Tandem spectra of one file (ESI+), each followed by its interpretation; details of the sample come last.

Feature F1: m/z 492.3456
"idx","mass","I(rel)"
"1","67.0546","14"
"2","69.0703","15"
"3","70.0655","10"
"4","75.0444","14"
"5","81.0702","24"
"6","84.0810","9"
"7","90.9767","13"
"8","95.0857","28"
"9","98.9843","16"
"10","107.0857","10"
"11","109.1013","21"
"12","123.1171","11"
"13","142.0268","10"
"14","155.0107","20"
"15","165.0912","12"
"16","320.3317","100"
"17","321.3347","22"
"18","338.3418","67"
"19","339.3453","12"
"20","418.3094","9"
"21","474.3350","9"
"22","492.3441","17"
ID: Lipid LPE O-20:2 (C25H50NO6P, [M+H]+); chains and positions are not fixed. Retention time: 348 s.
Peaks:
- 67.0546: C5H7+
- 69.0703: C5H9+
- 70.0655: C4H8N+
- 75.0444: C3H7O2+
- 81.0702: C6H9+
- 84.0810: C5H10N+
- 95.0857: C7H11+
- 98.9843: H4O4P+
- 107.0857: C8H11+
- 109.1013: C8H13+
- 123.1171: C9H15+
- 142.0268: C2H9NO4P+
- 155.0107: C3H8O5P+
- 165.0912: C10H13O2+
- 320.3317: C22H42N+
- 338.3418: C22H44NO+
- 418.3094: C22H45NO4P+
- 474.3350: C25H49NO5P+
- 492.3441: precursor

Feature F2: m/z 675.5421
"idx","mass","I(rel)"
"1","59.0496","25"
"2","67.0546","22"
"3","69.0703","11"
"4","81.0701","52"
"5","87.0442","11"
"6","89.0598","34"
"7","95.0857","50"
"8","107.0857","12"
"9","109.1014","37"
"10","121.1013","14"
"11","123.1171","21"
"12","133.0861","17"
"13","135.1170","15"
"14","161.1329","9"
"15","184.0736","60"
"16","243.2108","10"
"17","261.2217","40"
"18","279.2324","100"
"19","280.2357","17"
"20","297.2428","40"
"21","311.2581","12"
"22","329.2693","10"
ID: Lipid: SM 32:1;O2 (C37H75N2O6P, [M+H]+). Retention time: 355 s.
Peaks:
- 59.0496: C3H7O+
- 67.0546: C5H7+
- 69.0703: C5H9+
- 81.0701: C6H9+
- 87.0442: C4H7O2+
- 95.0857: C7H11+
- 107.0857: C8H11+
- 109.1014: C8H13+
- 121.1013: C9H13+
- 123.1171: C9H15+
- 135.1170: C10H15+
- 161.1329: C12H17+
- 184.0736: C5H15NO4P+
- 243.2108: C18H27+
- 261.2217: C18H29O+
- 279.2324: C18H31O2+
- 297.2428: C18H33O3+
- 311.2581: C19H35O3+

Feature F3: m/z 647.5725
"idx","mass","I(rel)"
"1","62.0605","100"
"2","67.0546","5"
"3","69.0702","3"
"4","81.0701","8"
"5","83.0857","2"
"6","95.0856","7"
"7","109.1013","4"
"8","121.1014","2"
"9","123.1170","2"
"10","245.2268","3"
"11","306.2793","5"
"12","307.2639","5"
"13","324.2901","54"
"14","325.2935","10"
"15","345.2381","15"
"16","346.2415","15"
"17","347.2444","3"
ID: Ion formula C40H75N2O4+; adduct and structure open. Retention time: 345 s.
Peaks:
- 62.0605: C2H8NO+
- 67.0546: C5H7+
- 81.0701: C6H9+
- 95.0856: C7H11+
- 306.2793: C20H36NO+
- 307.2639: C20H35O2+
- 324.2901: C20H38NO2+

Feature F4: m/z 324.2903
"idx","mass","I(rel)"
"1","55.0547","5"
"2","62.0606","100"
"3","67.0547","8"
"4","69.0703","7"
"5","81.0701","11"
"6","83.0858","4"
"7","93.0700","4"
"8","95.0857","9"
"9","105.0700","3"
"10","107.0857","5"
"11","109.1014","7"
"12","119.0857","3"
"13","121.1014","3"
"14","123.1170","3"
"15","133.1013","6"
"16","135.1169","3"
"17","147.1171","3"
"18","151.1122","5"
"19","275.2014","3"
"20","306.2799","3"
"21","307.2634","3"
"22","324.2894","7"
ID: Lipid NAE 18:2 (C20H37NO2, [M+H]+); chains and positions are not fixed. Retention time: 354 s.
Peaks:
- 55.0547: C4H7+
- 62.0606: C2H8NO+
- 67.0547: C5H7+
- 69.0703: C5H9+
- 81.0701: C6H9+
- 93.0700: C7H9+
- 95.0857: C7H11+
- 107.0857: C8H11+
- 109.1014: C8H13+
- 133.1013: C10H13+
- 151.1122: C10H15O+
- 324.2894: precursor

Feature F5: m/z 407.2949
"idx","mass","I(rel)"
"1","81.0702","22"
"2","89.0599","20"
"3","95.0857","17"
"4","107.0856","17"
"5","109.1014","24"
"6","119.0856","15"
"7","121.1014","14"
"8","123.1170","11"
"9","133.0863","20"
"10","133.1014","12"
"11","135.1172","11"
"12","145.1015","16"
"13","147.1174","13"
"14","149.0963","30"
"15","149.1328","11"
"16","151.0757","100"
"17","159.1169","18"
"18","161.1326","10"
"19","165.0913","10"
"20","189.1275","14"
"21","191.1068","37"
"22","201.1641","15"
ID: Ion formula C28H39O2+; adduct and structure open. Retention time: 347 s.
Peaks:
- 81.0702: C6H9+
- 95.0857: C7H11+
- 107.0856: C8H11+
- 109.1014: C8H13+
- 119.0856: C9H11+
- 121.1014: C9H13+
- 123.1170: C9H15+
- 133.1014: C10H13+
- 135.1172: C10H15+
- 145.1015: C11H13+
- 147.1174: C11H15+
- 149.0963: C10H13O+
- 149.1328: C11H17+
- 151.0757: C9H11O2+
- 159.1169: C12H15+
- 161.1326: C12H17+
- 165.0913: C10H13O2+
- 189.1275: C13H17O+
- 191.1068: C12H15O2+
- 201.1641: C15H21+

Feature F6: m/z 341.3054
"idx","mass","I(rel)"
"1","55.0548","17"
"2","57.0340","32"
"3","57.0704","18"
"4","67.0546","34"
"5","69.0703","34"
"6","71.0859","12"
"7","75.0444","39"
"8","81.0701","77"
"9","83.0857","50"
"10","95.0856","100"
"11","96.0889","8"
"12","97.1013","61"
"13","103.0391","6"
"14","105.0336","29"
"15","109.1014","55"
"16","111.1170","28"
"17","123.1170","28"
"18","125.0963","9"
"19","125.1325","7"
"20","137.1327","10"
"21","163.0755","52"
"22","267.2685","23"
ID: Ion formula C21H41O3+; adduct and structure open. Retention time: 344 s.
Peaks:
- 55.0548: C4H7+
- 57.0340: C3H5O+
- 57.0704: C4H9+
- 67.0546: C5H7+
- 69.0703: C5H9+
- 71.0859: C5H11+
- 75.0444: C3H7O2+
- 81.0701: C6H9+
- 83.0857: C6H11+
- 95.0856: C7H11+
- 97.1013: C7H13+
- 103.0391: C4H7O3+
- 109.1014: C8H13+
- 111.1170: C8H15+
- 123.1170: C9H15+
- 125.0963: C8H13O+
- 125.1325: C9H17+
- 137.1327: C10H17+
- 267.2685: C18H35O+

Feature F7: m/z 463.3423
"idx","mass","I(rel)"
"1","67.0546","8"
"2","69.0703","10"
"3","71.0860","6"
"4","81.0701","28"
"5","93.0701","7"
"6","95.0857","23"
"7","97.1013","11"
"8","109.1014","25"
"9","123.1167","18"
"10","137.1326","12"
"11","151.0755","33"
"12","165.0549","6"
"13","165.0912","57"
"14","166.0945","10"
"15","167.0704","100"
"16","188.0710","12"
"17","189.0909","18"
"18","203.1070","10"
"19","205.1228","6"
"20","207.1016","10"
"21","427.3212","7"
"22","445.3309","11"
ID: Ion formula C28H47O5+; adduct and structure open. Retention time: 357 s.
Peaks:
- 67.0546: C5H7+
- 69.0703: C5H9+
- 71.0860: C5H11+
- 81.0701: C6H9+
- 93.0701: C7H9+
- 95.0857: C7H11+
- 97.1013: C7H13+
- 109.1014: C8H13+
- 123.1167: C9H15+
- 137.1326: C10H17+
- 151.0755: C9H11O2+
- 165.0549: C9H9O3+
- 165.0912: C10H13O2+
- 167.0704: C9H11O3+
- 189.0909: C12H13O2+
- 203.1070: C13H15O2+
- 205.1228: C13H17O2+
- 207.1016: C12H15O3+
- 427.3212: C28H43O3+
- 445.3309: C28H45O4+

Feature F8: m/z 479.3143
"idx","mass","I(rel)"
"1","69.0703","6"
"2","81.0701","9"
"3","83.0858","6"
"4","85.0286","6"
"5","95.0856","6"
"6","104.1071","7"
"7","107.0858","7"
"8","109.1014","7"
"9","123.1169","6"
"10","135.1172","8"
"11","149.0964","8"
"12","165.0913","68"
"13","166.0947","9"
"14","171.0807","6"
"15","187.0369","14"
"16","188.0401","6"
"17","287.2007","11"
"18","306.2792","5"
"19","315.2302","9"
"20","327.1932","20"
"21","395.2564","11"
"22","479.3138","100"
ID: Ion C29H44NaO4+, likely [M+Na]+ of C29H44O4; structure open. Likely class: Prenol lipids. Retention time: 364 s.
Peaks:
- 69.0703: C5H9+
- 81.0701: C6H9+
- 83.0858: C6H11+
- 85.0286: C4H5O2+
- 95.0856: C7H11+
- 107.0858: C8H11+
- 109.1014: C8H13+
- 123.1169: C9H15+
- 135.1172: C10H15+
- 149.0964: C10H13O+
- 165.0913: C10H13O2+
- 171.0807: C12H11O+
- 187.0369: C9H8NaO3+
- 287.2007: C19H27O2+
- 315.2302: C19H32NaO2+
- 327.1932: C19H28NaO3+
- 395.2564: C24H36NaO3+
- 479.3138: precursor

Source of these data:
Sample origin: Mus musculus
Instrument: Q Exactive
Preparation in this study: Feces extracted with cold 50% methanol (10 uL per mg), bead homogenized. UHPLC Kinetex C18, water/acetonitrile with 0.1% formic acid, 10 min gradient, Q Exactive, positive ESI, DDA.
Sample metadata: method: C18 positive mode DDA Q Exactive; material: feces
Data set: Maternal Infant Mouse Antibiotics
